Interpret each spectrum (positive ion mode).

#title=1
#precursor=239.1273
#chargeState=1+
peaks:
(59.050, 0.51) = C3H7O+
(73.029, 0.13) = C3H5O2+
(89.060, 0.72) = C4H9O2+
(90.977, 0.09)
(105.034, 1.00) = C7H5O+
(133.086, 0.30) = C6H13O3+
(163.076, 0.91) = C10H11O2+
(164.079, 0.11)
(195.123, 0.28)
(239.125, 0.08) = precursor
-> C13H19O4+; most likely C13H18O4 as [M+H]+. No structure assigned. tR 7 s.
Chance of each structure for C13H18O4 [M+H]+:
  2-[2-(2-methoxyethoxy)ethoxy]-1-phenylethanone, COCCOCCOCC(=O)c1ccccc1 0.14
  1-(2-hydroxypropoxy)propan-2-yl benzoate, CC(O)COCC(C)OC(=O)c1ccccc1 0.09
  not listed 0.77

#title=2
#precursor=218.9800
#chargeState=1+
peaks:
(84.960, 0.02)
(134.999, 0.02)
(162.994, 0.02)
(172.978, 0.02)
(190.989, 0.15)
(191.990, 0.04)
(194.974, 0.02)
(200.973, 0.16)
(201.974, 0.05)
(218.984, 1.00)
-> No confident match or formula. tR 14 s.

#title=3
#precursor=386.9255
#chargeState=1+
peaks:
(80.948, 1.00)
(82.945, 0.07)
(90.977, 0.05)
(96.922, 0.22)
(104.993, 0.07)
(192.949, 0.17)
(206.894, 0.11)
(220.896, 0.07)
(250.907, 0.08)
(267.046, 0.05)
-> No annotation. tR 16 s.

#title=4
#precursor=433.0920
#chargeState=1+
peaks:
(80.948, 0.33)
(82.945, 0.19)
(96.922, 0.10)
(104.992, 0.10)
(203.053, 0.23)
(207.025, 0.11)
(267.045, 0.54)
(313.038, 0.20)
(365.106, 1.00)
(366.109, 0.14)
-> Unknown. tR 17 s.

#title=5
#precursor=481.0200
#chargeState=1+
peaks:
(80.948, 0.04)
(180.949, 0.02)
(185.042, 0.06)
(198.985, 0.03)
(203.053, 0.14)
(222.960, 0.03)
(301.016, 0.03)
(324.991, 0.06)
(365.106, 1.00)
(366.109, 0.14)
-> No confident match or formula. tR 18 s.

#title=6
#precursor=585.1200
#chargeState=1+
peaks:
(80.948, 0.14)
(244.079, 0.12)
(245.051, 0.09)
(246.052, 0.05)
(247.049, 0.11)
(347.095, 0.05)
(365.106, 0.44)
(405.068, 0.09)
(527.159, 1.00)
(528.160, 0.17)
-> No confident match or formula. tR 18 s.

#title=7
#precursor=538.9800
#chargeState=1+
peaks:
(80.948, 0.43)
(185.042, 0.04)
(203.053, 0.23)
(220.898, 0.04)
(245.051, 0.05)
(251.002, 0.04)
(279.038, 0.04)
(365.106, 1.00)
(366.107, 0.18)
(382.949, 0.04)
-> No confident match or formula. tR 19 s.

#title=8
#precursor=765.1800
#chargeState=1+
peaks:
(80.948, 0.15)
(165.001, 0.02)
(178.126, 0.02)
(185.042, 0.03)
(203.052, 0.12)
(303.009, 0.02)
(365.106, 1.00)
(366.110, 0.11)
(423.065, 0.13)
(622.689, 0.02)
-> Unknown. tR 19 s.

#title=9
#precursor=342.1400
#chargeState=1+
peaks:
(69.034, 0.37) = C4H5O+
(85.029, 1.00) = C4H5O2+
(97.029, 0.77) = C5H5O2+
(105.034, 0.42) = C7H5O+
(115.039, 0.57) = C5H7O3+
(127.039, 0.68) = C6H7O3+
(145.050, 0.56) = C6H9O4+
(159.065, 0.45) = C7H11O4+
(163.076, 0.66) = C10H11O2+
(175.060, 0.26) = C7H11O5+
-> C12H24NO10+; most likely C12H20O10 as [M+NH4]+. No structure assigned. tR 21 s.

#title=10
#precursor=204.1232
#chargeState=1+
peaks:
(60.081, 0.19) = C3H10N+ protonated trimethylamine
(85.029, 1.00) = C4H5O2+ acylcarnitine marker
(86.032, 0.04)
(97.028, 0.04)
(100.076, 0.04)
(102.091, 0.03)
(109.028, 0.03)
(144.102, 0.03) = C7H14NO2+
(145.050, 0.21) = C6H9O4+
(204.123, 0.48) = precursor
-> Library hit: Acetylcarnitine; C9H18NO4; [M]+; C(CC(=O)O)(C[N+](C)(C)C)OC(C)=O. tR 22 s.

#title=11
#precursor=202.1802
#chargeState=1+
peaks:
(62.060, 0.16) = C2H8NO+
(70.065, 0.03)
(85.065, 0.03) = C5H9O+
(100.076, 0.03)
(102.091, 0.44) = C5H12NO+
(103.095, 0.02)
(143.034, 0.02)
(143.070, 0.08)
(156.102, 0.03)
(202.180, 1.00) = precursor
-> C11H23NO2, [M+H]+: 4-Hydroxy-1-(2-hydroxyethyl)-2,2,6,6-tetramethylpiperidine or an isomer (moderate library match). CC1(C)CC(O)CC(C)(C)N1CCO. tR 23 s.

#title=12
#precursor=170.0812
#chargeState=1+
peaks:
(83.061, 0.04)
(89.071, 0.04)
(109.029, 0.06) = C6H5O2+
(111.044, 0.05) = C6H7O2+
(125.071, 0.05)
(126.055, 0.26) = C6H8NO2+
(141.055, 0.10) = C7H9O3+
(142.050, 0.04) = C6H8NO3+
(152.071, 0.07) = C8H10NO2+
(170.081, 1.00) = precursor
-> Composition C8H12NO3+; not identified further. tR 23 s.
Chance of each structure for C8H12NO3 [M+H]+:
  1-(2-hydroxyethyl)-2-methylpyridin-1-ium-3,4-diol, Cc1c(O)c(O)cc[n+]1CCO 0.10
  not listed 0.90

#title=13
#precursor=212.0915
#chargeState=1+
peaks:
(70.065, 0.23) = C4H8N+
(86.060, 0.16) = C4H8NO+
(87.044, 0.33) = C4H7O2+
(105.034, 0.66) = C7H5O+
(126.055, 0.44) = C6H8NO2+
(149.060, 1.00) = C9H9O2+
(150.064, 0.17)
(153.055, 0.18) = C8H9O3+
(194.081, 0.63) = C10H12NO3+
(212.092, 0.94) = precursor
-> Composition C10H14NO4+; not identified further. tR 24 s.

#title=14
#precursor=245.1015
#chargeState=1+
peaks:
(75.044, 0.33) = C3H7O2+
(125.060, 0.31) = C7H9O2+
(152.047, 0.20) = C8H8O3+•
(153.055, 1.00) = C8H9O3+
(154.058, 0.10)
(167.070, 0.14) = C9H11O3+
(169.050, 0.22) = C8H9O4+
(181.050, 0.13) = C9H9O4+
(213.075, 0.26) = C10H13O5+
(245.102, 0.14) = precursor
-> C11H17O6+; most likely C11H16O6 as [M+H]+. No structure assigned. tR 27 s.

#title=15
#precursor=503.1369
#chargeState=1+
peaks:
(127.039, 0.02)
(177.016, 0.30) = C7H6NaO4+
(178.024, 0.14) = C7H7NaO4+•
(179.030, 0.05)
(185.043, 0.08) = C6H10NaO5+
(323.072, 0.02)
(340.078, 0.09) = C13H17NaO9+•
(341.084, 0.84) = C13H18NaO9+
(342.088, 0.12)
(503.137, 1.00) = precursor
-> C19H28NaO14+; most likely C19H28O14 as [M+Na]+. No structure assigned. Likely class: Organooxygen compounds. tR 27 s.
Chance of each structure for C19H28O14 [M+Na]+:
  COc1cc(O)cc(OC2OC(CO)C(O)C(O)C2O)c1OC1OC(CO)C(O)C(O)C1O (in silico) 0.11
  COc1c(OC2OC(CO)C(O)C(O)C2O)ccc(OC2OC(CO)C(O)C(O)C2O)c1O (in silico) 0.04
  COc1cc(OC2OC(CO)C(O)C(O)C2O)cc(O)c1OC1OC(CO)C(O)C(O)C1O (in silico) 0.04
  not listed 0.81

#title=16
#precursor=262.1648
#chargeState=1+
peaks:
(60.081, 0.12) = C3H10N+
(85.029, 1.00) = C4H5O2+
(104.107, 0.18) = C5H14NO+
(145.049, 0.21) = C6H9O4+
(185.081, 0.10) = C9H13O4+
(215.057, 0.14)
(217.038, 0.14)
(230.082, 0.38)
(244.096, 0.14)
(262.165, 0.87) = precursor
-> Level 3: CAR 5:0;O | C12H23NO5 | [M+H]+. tR 27 s.

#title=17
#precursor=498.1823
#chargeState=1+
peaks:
(85.029, 0.19) = C4H5O2+
(97.029, 0.05) = C5H5O2+
(125.023, 0.23)
(127.039, 0.06) = C6H7O3+
(145.050, 0.10) = C6H9O4+
(157.050, 1.00) = C7H9O4+
(158.053, 0.07)
(181.050, 0.03) = C9H9O4+
(223.060, 0.04) = C11H11O5+
(283.081, 0.03)
-> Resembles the [M+NH4]+ spectrum of Orcinol gentiobioside (Cc1cc(O)cc(OC2OC(COC3OC(CO)C(O)C(O)C3O)C(O)C(O)C2O)c1, m/z 466.1919); the precursor differs by +O2. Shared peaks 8, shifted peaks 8. That gives C19H28O14 ([M+NH4]+). Reads as two more oxygens. The scaffold is a hypothesis. tR 28 s.

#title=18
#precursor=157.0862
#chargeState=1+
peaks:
(69.070, 0.23) = C5H9+
(97.028, 0.41) = C5H5O2+
(97.065, 1.00) = C6H9O+
(99.044, 0.31) = C5H7O2+
(111.080, 0.74) = C7H11O+
(122.060, 0.39)
(125.003, 0.34)
(125.023, 0.36)
(139.075, 0.75) = C8H11O2+
(140.070, 0.36)
-> Formula only (level 4): ion C8H13O3+; adduct uncertain. tR 29 s.

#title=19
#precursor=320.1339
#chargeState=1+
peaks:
(85.029, 0.29) = C4H5O2+
(97.029, 0.08) = C5H5O2+
(109.028, 0.58) = C6H5O2+
(127.039, 0.08) = C6H7O3+
(141.055, 1.00) = C7H9O3+
(142.058, 0.08)
(145.050, 0.11) = C6H9O4+
(157.050, 0.12) = C7H9O4+
(161.019, 0.10)
(188.054, 0.09)
-> C13H22NO8+; most likely C13H18O8 as [M+NH4]+. No structure assigned. Likely class: Organooxygen compounds. tR 29 s.
Chance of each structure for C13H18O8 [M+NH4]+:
  Methoxybenzenediol + O-Hex, COc1cc(O)ccc1OC1OC(CO)C(O)C(O)C1O 0.26
  COc1cc(O)cc(OC2OC(CO)C(O)C(O)C2O)c1 0.13
  Tachioside, COc1cc(OC2OC(CO)C(O)C(O)C2O)ccc1O 0.12
  COc1ccc(O)c(OC2OC(CO)C(O)C(O)C2O)c1 0.07
  COc1c(O)cccc1OC1OC(CO)C(O)C(O)C1O 0.06
  not listed 0.36

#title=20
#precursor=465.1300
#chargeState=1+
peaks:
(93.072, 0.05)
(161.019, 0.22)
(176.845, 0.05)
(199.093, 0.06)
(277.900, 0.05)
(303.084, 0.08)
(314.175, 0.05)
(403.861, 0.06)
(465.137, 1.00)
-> Not annotated. tR 29 s.

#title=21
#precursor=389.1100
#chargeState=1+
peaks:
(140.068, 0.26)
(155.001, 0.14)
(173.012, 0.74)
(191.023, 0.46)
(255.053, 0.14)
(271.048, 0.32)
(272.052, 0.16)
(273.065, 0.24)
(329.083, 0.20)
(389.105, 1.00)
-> No annotation. tR 30 s.

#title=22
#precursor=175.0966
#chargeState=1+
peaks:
(69.070, 0.27) = C5H9+
(83.086, 0.20) = C6H11+
(97.065, 0.79) = C6H9O+
(101.060, 0.24) = C5H9O2+
(111.081, 0.69) = C7H11O+
(115.075, 1.00) = C6H11O2+
(129.055, 0.34) = C6H9O3+
(129.091, 0.20) = C7H13O2+
(139.075, 1.00) = C8H11O2+
(157.086, 0.49) = C8H13O3+
-> Composition C8H15O4+; not identified further. tR 33 s.

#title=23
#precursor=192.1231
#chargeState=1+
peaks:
(87.044, 0.15) = C4H7O2+
(97.065, 0.26) = C6H9O+
(111.081, 0.27) = C7H11O+
(115.075, 0.32) = C6H11O2+
(129.055, 0.33) = C6H9O3+
(139.075, 0.79) = C8H11O2+
(157.086, 1.00) = C8H13O3+
(158.089, 0.12)
(173.012, 0.21)
(175.097, 0.19) = C8H15O4+
-> Composition C8H18NO4+; not identified further. tR 33 s.

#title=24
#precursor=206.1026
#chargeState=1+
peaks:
(81.070, 0.24) = C6H9+
(87.044, 0.13) = C4H7O2+
(125.060, 0.71) = C7H9O2+
(128.107, 0.21)
(129.055, 0.12) = C6H9O3+
(142.123, 0.15)
(153.055, 0.18) = C8H9O3+
(171.065, 1.00) = C8H11O4+
(188.128, 0.13)
(189.043, 0.13)
-> Composition C8H16NO5+; not identified further. tR 33 s.

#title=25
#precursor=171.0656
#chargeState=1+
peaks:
(79.054, 0.31) = C6H7+
(81.070, 0.60) = C6H9+
(83.049, 0.32) = C5H7O+
(95.049, 0.40) = C6H7O+
(97.065, 0.31) = C6H9O+
(111.044, 0.39) = C6H7O2+
(111.081, 0.45)
(125.060, 1.00) = C7H9O2+
(148.977, 0.54)
(153.091, 0.44)
-> Composition C8H11O4+; not identified further. Possibly formed in the source. tR 36 s.

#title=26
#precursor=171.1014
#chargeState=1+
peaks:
(81.070, 0.57) = C6H9+
(83.049, 0.37) = C5H7O+
(89.071, 0.32)
(95.049, 0.50) = C6H7O+
(97.065, 0.33) = C6H9O+
(111.044, 0.44) = C6H7O2+
(111.081, 0.66) = C7H11O+
(125.060, 1.00) = C7H9O2+
(148.977, 0.60)
(153.091, 0.59) = C9H13O2+
-> C9H15O3+; most likely C9H14O3 as [M+H]+. No structure assigned. tR 38 s.

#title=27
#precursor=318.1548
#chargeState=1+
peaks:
(69.034, 0.10) = C4H5O+
(85.029, 1.00) = C4H5O2+
(97.029, 0.26) = C5H5O2+
(121.065, 0.86) = C8H9O+
(127.039, 0.32) = C6H7O3+
(145.050, 0.52) = C6H9O4+
(180.087, 0.26) = C6H14NO5+
(187.076, 0.15) = C12H11O2+
(205.086, 0.12) = C12H13O3+
(259.115, 0.11)
-> Composition C14H24NO7+; not identified further. tR 40 s.

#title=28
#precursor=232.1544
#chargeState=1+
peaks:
(60.081, 0.10) = C3H10N+
(74.060, 0.05) = C3H8NO+
(84.960, 0.04)
(85.029, 1.00) = C4H5O2+
(86.032, 0.05)
(170.042, 0.04)
(173.081, 0.21) = C8H13O4+
(197.081, 0.05)
(215.089, 0.27)
(232.154, 0.45) = precursor
-> Level 3: CAR 4:0 | C11H21NO4 | [M+H]+. tR 40 s.

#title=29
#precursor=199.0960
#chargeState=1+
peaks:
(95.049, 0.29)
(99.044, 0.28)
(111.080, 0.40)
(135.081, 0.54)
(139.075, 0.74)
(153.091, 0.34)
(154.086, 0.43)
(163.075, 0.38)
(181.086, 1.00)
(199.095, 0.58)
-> No confident match or formula. tR 42 s.

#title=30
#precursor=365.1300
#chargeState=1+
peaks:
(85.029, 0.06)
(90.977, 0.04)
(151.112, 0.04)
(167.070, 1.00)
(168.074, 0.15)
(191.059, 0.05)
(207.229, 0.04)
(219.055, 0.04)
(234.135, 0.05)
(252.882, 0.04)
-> No confident match or formula. tR 43 s.

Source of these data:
Source: Homo sapiens
MS platform: Q Exactive
Time: day 5
Material: arm skin swab
Method: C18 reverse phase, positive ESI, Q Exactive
Extract: ethanol-water (9:1)
Tags: SEED, untargeted metabolomics, fecal
Repository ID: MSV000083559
